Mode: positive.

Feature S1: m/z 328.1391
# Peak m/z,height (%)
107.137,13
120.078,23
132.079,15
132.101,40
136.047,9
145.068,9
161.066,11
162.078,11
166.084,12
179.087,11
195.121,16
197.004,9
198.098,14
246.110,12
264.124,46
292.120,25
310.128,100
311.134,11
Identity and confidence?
Likely formula C15H21NO7 ([M+H]+, ion C15H22NO7+). RT 0.6 min.
Peaks:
- 132.101 = C6H14NO2+
- 162.078 = C6H12NO4+
- 179.087 = C14H11+
- 198.098 = C6H16NO6+
- 264.124 = C14H18NO4+
- 292.120 = C15H18NO5+
- 310.128 = C15H20NO6+

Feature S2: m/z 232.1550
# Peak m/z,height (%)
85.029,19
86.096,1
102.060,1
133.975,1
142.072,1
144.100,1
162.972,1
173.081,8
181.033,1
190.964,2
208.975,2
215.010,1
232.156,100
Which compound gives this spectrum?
Ion formula C11H22NO4+; adduct and structure open. Class: Fatty Acyls. RT 1.5 min.
Peaks:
- 85.029 = C4H5O2+
- 86.096 = C5H12N+
- 173.081 = C8H13O4+
- 232.156 = C11H22NO4+ (precursor)

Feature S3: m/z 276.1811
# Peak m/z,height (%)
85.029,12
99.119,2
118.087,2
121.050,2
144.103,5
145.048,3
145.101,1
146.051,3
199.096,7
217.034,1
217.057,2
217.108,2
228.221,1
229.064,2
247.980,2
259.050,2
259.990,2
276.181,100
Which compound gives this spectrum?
Level 3: CAR 6:0;O | C13H25NO5 | [M+H]+. RT 2.2 min.
Peaks:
- 85.029 = C4H5O2+
- 118.087 = C5H12NO2+
- 121.050 = C4H9O4+
- 144.103 = C7H14NO2+
- 145.101 = C11H13+
- 217.108 = C10H17O5+
- 276.181 = C13H26NO5+ (precursor)

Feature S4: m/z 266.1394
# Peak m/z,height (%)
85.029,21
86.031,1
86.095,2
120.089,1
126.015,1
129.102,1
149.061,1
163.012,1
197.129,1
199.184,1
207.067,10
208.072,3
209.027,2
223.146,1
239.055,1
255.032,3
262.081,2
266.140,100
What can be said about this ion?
Ion formula C14H20NO4+; adduct and structure open. Class: Benzene and substituted derivatives. RT 3.2 min.
Peaks:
- 85.029 = C4H5O2+
- 149.061 = C9H9O2+
- 207.067 = C11H11O4+
- 266.140 = C14H20NO4+ (precursor)

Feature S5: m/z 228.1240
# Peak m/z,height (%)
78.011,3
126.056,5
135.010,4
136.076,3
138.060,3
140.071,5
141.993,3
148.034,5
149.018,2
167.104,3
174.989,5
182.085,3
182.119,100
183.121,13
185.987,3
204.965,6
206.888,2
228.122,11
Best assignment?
Ion formula C11H18NO4+; adduct and structure open. Class: Carboxylic acids and derivatives. RT 4.3 min.
Peaks:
- 126.056 = C6H8NO2+
- 140.071 = C7H10NO2+
- 182.119 = C10H16NO2+
- 228.122 = C11H18NO4+ (precursor)

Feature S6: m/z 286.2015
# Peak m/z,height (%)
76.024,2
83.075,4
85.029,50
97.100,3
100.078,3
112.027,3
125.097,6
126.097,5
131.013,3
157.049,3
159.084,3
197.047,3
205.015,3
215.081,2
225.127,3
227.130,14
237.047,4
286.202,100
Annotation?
Ion formula C15H28NO4+; adduct and structure open. Class: Fatty Acyls. RT 4.6 min.
Peaks:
- 85.029 = C4H5O2+
- 125.097 = C8H13O+
- 157.049 = C7H9O4+
- 227.130 = C12H19O4+
- 286.202 = C15H28NO4+ (precursor)

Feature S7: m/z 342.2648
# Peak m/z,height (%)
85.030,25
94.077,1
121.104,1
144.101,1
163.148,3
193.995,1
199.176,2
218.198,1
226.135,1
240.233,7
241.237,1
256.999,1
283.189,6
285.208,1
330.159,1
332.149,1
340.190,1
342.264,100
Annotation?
Fragments are those of a acylcarnitine. Mass fits CAR 12:1, C19H35NO4, as [M+H]+. RT 6.5 min.
Peaks:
- 85.030 = C4H5O2+
- 163.148 = C12H19+
- 240.233 = C15H30NO+
- 285.208 = C16H29O4+
- 342.264 = C19H36NO4+ (precursor)

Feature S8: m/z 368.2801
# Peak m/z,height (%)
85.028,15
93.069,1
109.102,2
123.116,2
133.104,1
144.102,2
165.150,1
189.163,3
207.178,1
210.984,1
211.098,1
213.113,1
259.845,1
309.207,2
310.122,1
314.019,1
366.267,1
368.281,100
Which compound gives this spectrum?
Fragments are those of a acylcarnitine. Mass fits CAR 14:2, C21H37NO4, as [M+H]+. RT 6.9 min.
Peaks:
- 93.069 = C7H9+
- 109.102 = C8H13+
- 144.102 = C7H14NO2+
- 211.098 = C11H15O4+
- 309.207 = C18H29O4+
- 368.281 = C21H38NO4+ (precursor)

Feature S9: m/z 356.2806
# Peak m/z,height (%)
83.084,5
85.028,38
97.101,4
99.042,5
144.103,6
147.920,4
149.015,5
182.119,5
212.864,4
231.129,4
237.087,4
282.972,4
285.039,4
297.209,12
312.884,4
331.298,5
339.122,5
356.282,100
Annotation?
Level 3: CAR 13:1 | C20H37NO4 | [M+H]+. RT 6.9 min.
Peaks:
- 85.028 = C4H5O2+
- 97.101 = C7H13+
- 144.103 = C7H14NO2+
- 182.119 = C10H16NO2+
- 356.282 = C20H38NO4+ (precursor)

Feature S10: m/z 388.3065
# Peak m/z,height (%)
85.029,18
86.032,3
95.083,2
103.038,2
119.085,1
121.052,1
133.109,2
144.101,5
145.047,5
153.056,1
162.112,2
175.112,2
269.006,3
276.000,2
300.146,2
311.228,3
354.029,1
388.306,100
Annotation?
Lipid: CAR 14:0;O (C21H41NO5, [M+H]+). RT 6.9 min.
Peaks:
- 85.029 = C4H5O2+
- 162.112 = C7H16NO3+
- 175.112 = C12H15O+
- 388.306 = C21H42NO5+ (precursor)

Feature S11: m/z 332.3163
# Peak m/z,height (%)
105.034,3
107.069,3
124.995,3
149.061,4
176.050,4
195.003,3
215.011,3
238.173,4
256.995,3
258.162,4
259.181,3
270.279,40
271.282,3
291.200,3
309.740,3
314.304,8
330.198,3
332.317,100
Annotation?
Ion formula C19H42NO3+; adduct and structure open. RT 7.0 min.
Peaks:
- 270.279 = C17H36NO+
- 332.317 = C19H42NO3+ (precursor)

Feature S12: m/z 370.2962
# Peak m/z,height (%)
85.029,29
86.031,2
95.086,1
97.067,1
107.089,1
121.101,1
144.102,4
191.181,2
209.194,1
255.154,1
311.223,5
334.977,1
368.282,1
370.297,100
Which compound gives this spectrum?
Fragments are those of a acylcarnitine. Mass fits CAR 14:1, C21H39NO4, as [M+H]+. RT 7.2 min.
Peaks:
- 85.029 = C4H5O2+
- 144.102 = C7H14NO2+
- 191.181 = C14H23+
- 311.223 = C18H31O4+
- 370.297 = C21H40NO4+ (precursor)

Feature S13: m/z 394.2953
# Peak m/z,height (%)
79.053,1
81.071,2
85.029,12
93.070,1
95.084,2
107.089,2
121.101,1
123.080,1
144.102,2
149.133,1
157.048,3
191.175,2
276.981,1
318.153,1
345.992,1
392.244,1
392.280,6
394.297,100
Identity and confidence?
Ion formula C23H40NO4+; adduct and structure open. RT 7.4 min.
Peaks:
- 81.071 = C6H9+
- 85.029 = C4H5O2+
- 93.070 = C7H9+
- 121.101 = C9H13+
- 144.102 = C7H14NO2+
- 149.133 = C11H17+
- 394.297 = C23H40NO4+ (precursor)

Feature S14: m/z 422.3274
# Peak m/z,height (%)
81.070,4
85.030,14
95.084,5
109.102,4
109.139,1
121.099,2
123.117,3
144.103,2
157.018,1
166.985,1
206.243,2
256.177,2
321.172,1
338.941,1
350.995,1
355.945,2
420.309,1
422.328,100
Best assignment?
Ion formula C25H44NO4+; adduct and structure open. Class: Fatty Acyls. RT 7.9 min.
Peaks:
- 81.070 = C6H9+
- 85.030 = C4H5O2+
- 109.102 = C8H13+
- 123.117 = C9H15+
- 144.103 = C7H14NO2+
- 422.328 = C25H44NO4+ (precursor)

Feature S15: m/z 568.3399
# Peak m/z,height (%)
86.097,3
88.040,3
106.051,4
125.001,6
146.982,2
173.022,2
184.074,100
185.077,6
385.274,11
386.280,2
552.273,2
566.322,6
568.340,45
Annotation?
Ion formula C30H51NO7P+; adduct and structure open. Class: Glycerophospholipids. RT 7.9 min.
Peaks:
- 106.051 = C3H8NO3+
- 125.001 = C2H6O4P+
- 184.074 = C5H15NO4P+
- 568.340 = C30H51NO7P+ (precursor)

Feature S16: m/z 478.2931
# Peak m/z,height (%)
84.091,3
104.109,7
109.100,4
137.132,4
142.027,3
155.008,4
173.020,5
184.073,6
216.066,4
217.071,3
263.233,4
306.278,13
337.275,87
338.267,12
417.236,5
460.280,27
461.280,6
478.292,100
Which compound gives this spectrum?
Ion formula C23H45NO7P+; adduct and structure open. Class: Glycerophospholipids. RT 7.9 min.
Peaks:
- 216.066 = C12H10NO3+
- 337.275 = C21H37O3+
- 478.292 = C23H45NO7P+ (precursor)

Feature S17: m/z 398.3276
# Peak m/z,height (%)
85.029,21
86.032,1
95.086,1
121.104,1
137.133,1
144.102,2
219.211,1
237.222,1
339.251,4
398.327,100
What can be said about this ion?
Fragments are those of a acylcarnitine. Mass fits CAR 16:1, C23H43NO4, as [M+H]+. RT 8.0 min.
Peaks:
- 85.029 = C4H5O2+
- 144.102 = C7H14NO2+
- 237.222 = C16H29O+
- 398.327 = C23H44NO4+ (precursor)

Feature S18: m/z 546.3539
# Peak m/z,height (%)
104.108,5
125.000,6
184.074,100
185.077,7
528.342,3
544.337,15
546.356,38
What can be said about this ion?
Lipid: LPC 20:3 (C28H52NO7P, [M+H]+). RT 8.1 min.
Peaks:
- 104.108 = C5H14NO+
- 125.000 = C2H6O4P+
- 184.074 = C5H15NO4P+
- 546.356 = C28H53NO7P+ (precursor)

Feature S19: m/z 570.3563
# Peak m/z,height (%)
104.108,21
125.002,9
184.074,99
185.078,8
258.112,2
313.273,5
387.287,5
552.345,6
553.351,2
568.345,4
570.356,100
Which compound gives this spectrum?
Level 3: LPC 22:5 | C30H52NO7P | [M+H]+. RT 8.2 min.
Peaks:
- 104.108 = C5H14NO+
- 184.074 = C5H15NO4P+
- 552.345 = C30H51NO6P+
- 570.356 = C30H53NO7P+ (precursor)

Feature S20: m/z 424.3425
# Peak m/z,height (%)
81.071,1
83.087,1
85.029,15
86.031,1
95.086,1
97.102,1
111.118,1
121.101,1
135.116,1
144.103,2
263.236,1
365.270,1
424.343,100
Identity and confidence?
Ion formula C25H46NO4+; adduct and structure open. Class: Fatty Acyls. RT 8.3 min.
Peaks:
- 85.029 = C4H5O2+
- 95.086 = C7H11+
- 97.102 = C7H13+
- 111.118 = C8H15+
- 144.103 = C7H14NO2+
- 365.270 = C22H37O4+
- 424.343 = C25H46NO4+ (precursor)

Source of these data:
Organism: Mus musculus
Mass spectrometer: maXis
Sample metadata: material: placenta
Project: CalTech murine model autism study
Tags: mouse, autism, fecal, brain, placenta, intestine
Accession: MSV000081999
